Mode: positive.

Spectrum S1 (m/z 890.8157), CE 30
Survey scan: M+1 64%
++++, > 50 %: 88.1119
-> Composition C56H108NO6+; not identified further. (p = 0.91). Retention time: 1493 s.

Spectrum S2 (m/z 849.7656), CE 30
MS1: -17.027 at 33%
++++, > 50 %: 95.0851 [C7H11+] / 81.0697 [C6H9+] / 576.5006 / 577.5089 / 551.4923 / 578.5104 / 109.1011 [C8H13+] / 552.4958 [C34H66NO4+] / 67.0541 [C5H7+] / 69.0697 [C5H9+] / 550.4849
+++, 15–50 %: 575.4905 [C36H65NO4+•] / 96.0886 / 83.0851 [C6H11+] / 121.1012 [C9H13+] / 97.1012 [C7H13+] / 123.1166 [C9H15+] / 549.4767 / 135.1168 [C10H15+] / 71.0854 [C5H11+] / 85.1011 [C6H13+] / 574.4894 / 82.0730 / 110.1045 / 548.4702 / 107.0853 [C8H11+] / 136.1200 / 124.1199 / 98.1043 / 84.0885 / 93.0694 [C7H9+] / 312.2621 / 137.1324 [C10H17+] / 111.1163 [C8H15+] / 238.2225
++, 4–15 %: 70.0732
-> Composition C52H101N2O6+; not identified further. Another ion of the same compound would help confirm this. (p = 0.98). Retention time: 1496 s.

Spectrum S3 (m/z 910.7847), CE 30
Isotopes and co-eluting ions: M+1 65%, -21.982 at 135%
++++, > 50 %: 95.0852 [C7H11+] / 563.5031 [C36H67O4+] / 81.0698 [C6H9+] / 67.0540 [C5H7+] / 83.0853 [C6H11+]
+++, 15–50 %: 109.1012 [C8H13+] / 135.1166 [C10H15+] / 69.0699 [C5H9+] / 121.1012 [C9H13+] / 93.0695 [C7H9+] / 119.0851 [C9H11+] / 97.1011 [C7H13+] / 131.0856 [C10H11+] / 91.0541 [C7H7+] / 107.0857 [C8H11+] / 159.1170 [C12H15+] / 79.0541 [C6H7+] / 85.1012 [C6H13+] / 71.0854 [C5H11+] / 133.1007 [C10H13+] / 123.1166 [C9H15+] / 637.5122 / 145.1012 [C11H13+] / 105.0696 [C8H9+] / 137.1322 [C10H17+] / 313.2503 / 117.0695 [C9H9+] / 639.5308 / 201.1631 [C15H21+] / 611.5007 [C40H67O4+] / 295.2429 / 625.5159 [C41H69O4+] / 147.1164 [C11H15+] / 149.1321 [C11H17+] / 589.5175 [C38H69O4+] / 92.0110
-> Best ion formula, uncertain: C58H104NO6+. Retention time: 1500 s.

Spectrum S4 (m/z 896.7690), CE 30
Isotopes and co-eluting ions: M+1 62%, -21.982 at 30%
++++, > 50 %: 551.5037 [C35H67O4+] / 95.0853 [C7H11+]
+++, 15–50 %: 623.5002 [C41H67O4+] / 71.0854 [C5H11+] / 85.1011 [C6H13+] / 81.0696 [C6H9+] / 109.1011 [C8H13+] / 83.0853 [C6H11+] / 67.0541 [C5H7+] / 91.0539 [C7H7+] / 131.0850 [C10H11+] / 239.2364 [C16H31O+] / 119.0854 [C9H11+] / 93.0697 [C7H9+] / 69.0698 [C5H9+] / 313.2737 [C19H37O3+] / 123.1166 [C9H15+] / 97.1010 [C7H13+] / 105.0693 [C8H9+]
++, 4–15 %: 79.0540 [C6H7+] / 145.1009 [C11H13+] / 117.0696 [C9H9+] / 107.0853 [C8H11+] / 159.1166 [C12H15+] / 133.1008 [C10H13+] / 171.1160 [C13H15+] / 157.1012 [C12H13+] / 143.0854 [C11H11+] / 121.1012 [C9H13+] / 227.1794 [C17H23+] / 129.0695 [C10H9+] / 173.1315 [C13H17+] / 161.1326 [C12H17+] / 311.2343 / 92.0111 / 147.1164 [C11H15+]
-> Lipid: TG 54:6 (C57H98O6, [M+NH4]+). Only the total of carbons and double bonds is known. Retention time: 1505 s.

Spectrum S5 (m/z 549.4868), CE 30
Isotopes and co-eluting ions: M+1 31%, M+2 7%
++++, > 50 %: 549.4830 [C35H65O4+ (precursor)] / 95.0854 [C7H11+] / 81.0697 [C6H9+] / 71.0854 [C5H11+] / 57.0699 [C4H9+] / 83.0853 [C6H11+] / 69.0697 [C5H9+]
+++, 15–50 %: 97.1011 [C7H13+] / 109.1010 [C8H13+] / 85.1009 [C6H13+] / 67.0541 [C5H7+] / 121.1011 [C9H13+] / 135.1167 [C10H15+] / 123.1166 [C9H15+] / 55.0543 [C4H7+] / 111.1162 [C8H15+]
++, 4–15 %: 107.0853 [C8H11+] / 149.1320 [C11H17+] / 93.0695 [C7H9+] / 137.1323 [C10H17+] / 237.2213 [C16H29O+] / 239.2357 [C16H31O+] / 79.0538 [C6H7+] / 219.2112 / 151.1481 [C11H19+] / 92.0121 / 125.1324 [C9H17+] / 163.1473 [C12H19+] / 139.1118
+, ≤ 4 %: 111.0801 [C7H11O+] / 85.0646 [C5H9O+] / 97.0645 / 258.1957 / 379.9913 / 61.0540 / 95.9317
-> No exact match. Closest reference: DG 34:1 ([M+H-H2O]+ 577.5190), shifted by -28.0313 (-C2H4). Ion formula C35H65O4+. Retention time: 1508 s.

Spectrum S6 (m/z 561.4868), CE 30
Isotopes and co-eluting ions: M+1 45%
++++, > 50 %: 95.0853 [C7H11+] / 69.0697 [C5H9+] / 81.0697 [C6H9+] / 561.4872 [C36H65O4+ (precursor)] / 83.0852 [C6H11+] / 121.1008 [C9H13+] / 67.0541 [C5H7+] / 97.1009 [C7H13+]
+++, 15–50 %: 135.1163 [C10H15+] / 109.1012 [C8H13+] / 55.0543 [C4H7+] / 93.0696 [C7H9+] / 107.0853 [C8H11+] / 57.0700 [C4H9+] / 149.1320 [C11H17+] / 111.1163 [C8H15+] / 79.0541 [C6H7+] / 123.1168 [C9H15+]
++, 4–15 %: 137.1322 [C10H17+] / 163.1484 [C12H19+] / 71.0854 [C5H11+] / 237.2214 [C16H29O+] / 139.1113 [C9H15O+] / 125.0958 [C8H13O+] / 111.0801 [C7H11O+] / 251.2351 / 271.7446 / 151.1486 [C11H19+]
-> Composition C36H65O4+; not identified further. (p = 1.00). Retention time: 1509 s.

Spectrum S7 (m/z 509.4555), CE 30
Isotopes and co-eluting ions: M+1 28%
++++, > 50 %: 57.0700 [C4H9+] / 95.0851 [C7H11+] / 509.4552 [C32H61O4+ (precursor)] / 71.0854 [C5H11+]
+++, 15–50 %: 81.0697 [C6H9+] / 85.1011 [C6H13+] / 109.1011 [C8H13+] / 69.0698 [C5H9+] / 92.0093 / 83.0854 [C6H11+] / 123.1167 [C9H15+] / 67.0541 [C5H7+] / 97.1012 [C7H13+]
++, 4–15 %: 211.2045 [C14H27O+] / 75.0261 / 225.2219 / 93.0365 / 111.1166 [C8H15+] / 55.0543 [C4H7+] / 359.0529 / 137.1321 [C10H17+] / 391.6505 / 92.0149
-> Composition C32H61O4+; not identified further. (p = 0.92). Retention time: 1513 s.

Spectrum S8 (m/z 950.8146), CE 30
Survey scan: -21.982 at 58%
++++, > 50 %: 92.0092 / 651.5324 [C43H71O4+] / 95.0859 [C7H11+] / 81.0697 [C6H9+] / 603.5379 [C42H69NO+•] / 67.0544 [C5H7+] / 135.1170 [C10H15+] / 121.1012 [C9H13+]
+++, 15–50 %: 97.1012 [C7H13+] / 69.0699 [C5H9+] / 105.0701 [C8H9+] / 107.0852 [C8H11+] / 109.1016 [C8H13+] / 265.2518 [C18H33O+] / 728.3091 / 83.0853 [C6H11+] / 424.7746 / 545.4911 [C36H65O3+] / 131.0861 [C10H11+] / 215.0505
-> Composition C61H108NO6+; not identified further. Class: Glycerolipids. (p = 0.95). Retention time: 1514 s.

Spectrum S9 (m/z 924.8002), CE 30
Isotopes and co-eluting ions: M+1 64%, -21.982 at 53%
++++, > 50 %: 95.0853 [C7H11+] / 577.5165 [C37H69O4+] / 81.0697 [C6H9+] / 83.0854 [C6H11+] / 625.5204 / 67.0541 [C5H7+] / 109.1011 [C8H13+] / 121.1011 [C9H13+]
+++, 15–50 %: 69.0700 [C5H9+] / 651.5308 [C43H71O4+] / 93.0697 [C7H9+] / 91.0540 [C7H7+] / 131.0848 [C10H11+] / 97.1009 [C7H13+] / 107.0850 [C8H11+] / 71.0854 [C5H11+] / 105.0695 [C8H9+] / 119.0852 [C9H11+] / 133.1007 [C10H13+] / 339.2891 [C21H39O3+] / 79.0541 [C6H7+] / 117.0695 [C9H9+] / 85.1010 [C6H13+] / 145.1012 [C11H13+] / 201.1633 [C15H21+] / 135.1167 [C10H15+] / 159.1167 [C12H15+] / 603.5316 [C39H71O4+] / 123.1167 [C9H15+] / 173.1323 [C13H17+] / 175.1483 [C13H19+] / 313.2509 [C22H33O+] / 92.0122 / 187.1483 [C14H19+] / 149.1321 [C11H17+] / 147.1164 [C11H15+]
-> Level 3: TG 56:6 | C59H102O6 | [M+NH4]+. Retention time: 1519 s.

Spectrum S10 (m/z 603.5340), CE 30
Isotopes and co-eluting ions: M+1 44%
++++, > 50 %: 95.0851 [C7H11+] / 603.5357 [C39H71O4+ (precursor)] / 83.0851 [C6H11+] / 69.0697 [C5H9+] / 81.0698 [C6H9+] / 97.1009 [C7H13+]
+++, 15–50 %: 121.1010 [C9H13+] / 67.0541 [C5H7+] / 55.0543 [C4H7+] / 109.1011 [C8H13+] / 135.1167 [C10H15+] / 265.2519 [C18H33O+] / 123.1166 [C9H15+] / 57.0700 [C4H9+] / 111.1168 [C8H15+] / 93.0697 [C7H9+] / 149.1327 [C11H17+]
++, 4–15 %: 92.0092 / 79.0538 [C6H7+] / 107.0852 [C8H11+] / 71.0854 [C5H11+] / 139.1117 [C9H15O+] / 126.0735 / 57.9293 / 51.0093
-> Composition C39H71O4+; not identified further. (p = 1.00). Retention time: 1521 s.

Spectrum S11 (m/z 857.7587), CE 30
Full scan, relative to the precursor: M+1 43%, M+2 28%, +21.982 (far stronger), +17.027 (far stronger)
++++, > 50 %: 81.0698 [C6H9+] / 83.0857 [C6H11+] / 95.0854 [C7H11+] / 69.0699 [C5H9+] / 575.5045
+++, 15–50 %: 92.0109 / 379.9280 / 335.7296 / 135.1169 [C10H15+] / 395.4142 / 121.1019 [C9H13+] / 111.1163 [C8H15+] / 376.2425 / 260.2140
-> Ion C55H101O6+, likely [M+H]+ of C55H100O6; structure open. Class: Glycerolipids. (p = 1.00). Retention time: 1522 s.

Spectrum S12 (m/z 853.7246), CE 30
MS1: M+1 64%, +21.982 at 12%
++++, > 50 %: 853.7215 [C53H98NaO6+ (precursor)]
+++, 15–50 %: 95.0854 [C7H11+] / 69.0698 [C5H9+] / 571.4711 [C37H63O4+] / 597.4874 / 81.0696 [C6H9+] / 97.1009 [C7H13+] / 83.0853 [C6H11+] / 575.5025 [C37H67O4+] / 549.4870 [C35H65O4+] / 92.0089 / 109.1008 [C8H13+] / 599.5023 [C39H67O4+]
++, 4–15 %: 67.0542 [C5H7+] / 577.5164 / 71.0853 [C5H11+] / 135.1163 [C10H15+] / 121.1010 [C9H13+] / 85.1013 [C6H13+] / 111.1172 [C8H15+] / 123.1169 [C9H15+] / 149.1328 [C11H17+] / 93.0701 [C7H9+] / 137.1328 [C10H17+] / 74.0965 / 237.2212 [C16H29O+] / 94.8601
+, ≤ 4 %: 107.0857 [C8H11+] / 239.2376 / 452.4955 / 88.1119 / 501.8829 / 151.1498 / 265.2554 / 283.3415 / 79.0538 [C6H7+]
-> Ion C53H98NaO6+, likely [M+Na]+ of C53H98O6; structure open. (p = 0.94). Retention time: 1523 s.

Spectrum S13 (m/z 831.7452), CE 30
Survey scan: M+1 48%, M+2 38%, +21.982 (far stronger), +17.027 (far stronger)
++++, > 50 %: 95.0854 [C7H11+] / 81.0696 [C6H9+] / 575.5026 [C37H67O4+] / 83.0857 [C6H11+] / 69.0700 [C5H9+] / 109.1013 [C8H13+]
+++, 15–50 %: 97.1012 [C7H13+] / 577.5186 [C37H69O4+] / 549.4835 / 71.0856 [C5H11+] / 92.0078 / 121.1013 [C9H13+] / 67.0544 [C5H7+] / 135.1169 [C10H15+] / 137.1328 [C10H17+] / 92.0138 / 85.1012 [C6H13+] / 123.1167 [C9H15+] / 390.3792 / 666.6636 [C47H86O+•] / 111.1167 [C8H15+] / 428.1827 / 633.9035 / 258.8184 / 583.4821 / 114.8725
++, 4–15 %: 411.2642 / 76.9502
-> Best ion formula, uncertain: C53H99O6+. Retention time: 1524 s.

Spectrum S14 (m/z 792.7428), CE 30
++++, > 50 %: 57.0700 [C4H9+] / 71.0853 [C5H11+] / 85.1010 [C6H13+] / 57.0334 [C3H5O+] / 521.4843
+++, 15–50 %: 69.0697 [C5H9+] / 92.0088 / 83.0854 [C6H11+] / 95.0855 [C7H11+] / 97.1012 [C7H13+] / 81.0697 [C6H9+] / 123.1166 [C9H15+] / 547.4706 / 121.1011 [C9H13+]
++, 4–15 %: 111.1167 [C8H15+] / 288.0031 / 344.7428 / 280.9572 / 293.3135 / 55.0543 [C4H7+] / 56.0596 / 96.9457 / 211.9350 / 92.9634 / 113.0739 / 178.0841 / 84.1196 / 87.9307 / 67.9155
-> Ion C50H98NO5+, likely [M+NH4]+ of C50H94O5; structure open. (p = 0.94). Retention time: 1532 s.

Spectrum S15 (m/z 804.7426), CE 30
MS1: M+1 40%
++++, > 50 %: 547.4713 [C35H63O4+]
+++, 15–50 %: 81.0697 [C6H9+] / 95.0854 [C7H11+] / 83.0854 [C6H11+] / 69.0698 [C5H9+] / 135.1165 [C10H15+] / 121.1010 [C9H13+] / 67.0542 [C5H7+] / 240.2673 [C16H34N+] / 97.1008 [C7H13+] / 237.2198 [C16H29O+]
++, 4–15 %: 109.1007 [C8H13+] / 107.0857 [C8H11+] / 92.0102 / 111.1171 [C8H15+] / 57.0702 [C4H9+] / 123.1169 [C9H15+] / 137.1325 [C10H17+] / 71.0856 [C5H11+] / 219.2116 / 93.0698 [C7H9+] / 149.1323 [C11H17+] / 521.4562 [C33H61O4+] / 549.4874 [C35H65O4+] / 79.0541 [C6H7+]
+, ≤ 4 %: 85.1013 / 547.3904 / 697.2310 / 680.4557 / 111.0806 / 71.0491 / 397.9790 / 350.2434 / 547.5582 / 209.0365 / 219.0774
-> Composition C51H98NO5+; not identified further. Class: Glycerolipids. (p = 0.92). Retention time: 1535 s.

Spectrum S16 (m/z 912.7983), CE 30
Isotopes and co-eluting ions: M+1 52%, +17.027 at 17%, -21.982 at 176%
++++, > 50 %: 95.0851 [C7H11+] / 92.0117 / 591.5310 / 203.1790 [C15H23+] / 81.0697 [C6H9+] / 97.1011 [C7H13+] / 71.0854 [C5H11+] / 133.1008 [C10H13+]
+++, 15–50 %: 91.0542 [C7H7+] / 93.0696 [C7H9+] / 69.0699 [C5H9+] / 109.1011 [C8H13+] / 625.5128 / 67.0543 [C5H7+] / 92.0065 / 119.0855 [C9H11+] / 121.1013 [C9H13+] / 269.2256 [C20H29+] / 105.0696 [C8H9+] / 171.1170 [C13H15+] / 214.8661 / 671.1415 / 123.1168 [C9H15+] / 168.2107 / 152.0615 [C12H8+•] / 116.9954 / 85.1011 [C6H13+] / 83.0854 [C6H11+]
-> Ion C58H106NO6+, likely [M+NH4]+ of C58H102O6; structure open. (p = 0.92). Retention time: 1538 s.

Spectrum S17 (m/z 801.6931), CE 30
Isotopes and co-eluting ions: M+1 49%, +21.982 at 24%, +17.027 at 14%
++++, > 50 %: 801.6942 [C49H94NaO6+ (precursor)]
+++, 15–50 %: 523.4712 [C33H63O4+] / 545.4509 [C33H62NaO4+] / 57.0698 [C4H9+] / 95.0851 [C7H11+] / 71.0854 [C5H11+] / 551.5014 / 109.1011 [C8H13+]
++, 4–15 %: 573.4807 / 85.1011 [C6H13+] / 81.0696 [C6H9+] / 83.0850 [C6H11+] / 92.0102 / 97.1010 [C7H13+] / 69.0695 [C5H9+] / 300.1722 / 67.9504
-> Best ion formula, uncertain: C49H94NaO6+. Retention time: 1540 s.

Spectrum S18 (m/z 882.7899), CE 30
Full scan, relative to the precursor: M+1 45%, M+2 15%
++++, > 50 %: 71.0855 [C5H11+] / 85.1010 [C6H13+] / 102.1275
+++, 15–50 %: 535.5074 [C35H67O3+] / 88.1116 / 69.0697 [C5H9+] / 92.0129 / 95.0855 [C7H11+] / 81.0697 [C6H9+] / 97.1012 [C7H13+] / 135.1169 [C10H15+]
++, 4–15 %: 67.0541 [C5H7+] / 83.0851 [C6H11+] / 313.2486 / 121.1013 [C9H13+] / 92.0065 / 201.1617 / 145.1006 [C11H13+] / 432.3280 / 748.9534 / 241.0180 / 103.1310
-> Composition C57H104NO5+; not identified further. (p = 0.97). Retention time: 1541 s.

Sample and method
Organism or sample type: Mus musculus
Mass spectrometer: Thermo Q Exactive Orbitrap
Genotype: wild type
Material: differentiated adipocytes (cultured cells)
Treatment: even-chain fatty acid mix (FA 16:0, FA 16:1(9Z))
Time: 96 h
Dose: 100 uM
Strain: 3T3-L1
Dataset: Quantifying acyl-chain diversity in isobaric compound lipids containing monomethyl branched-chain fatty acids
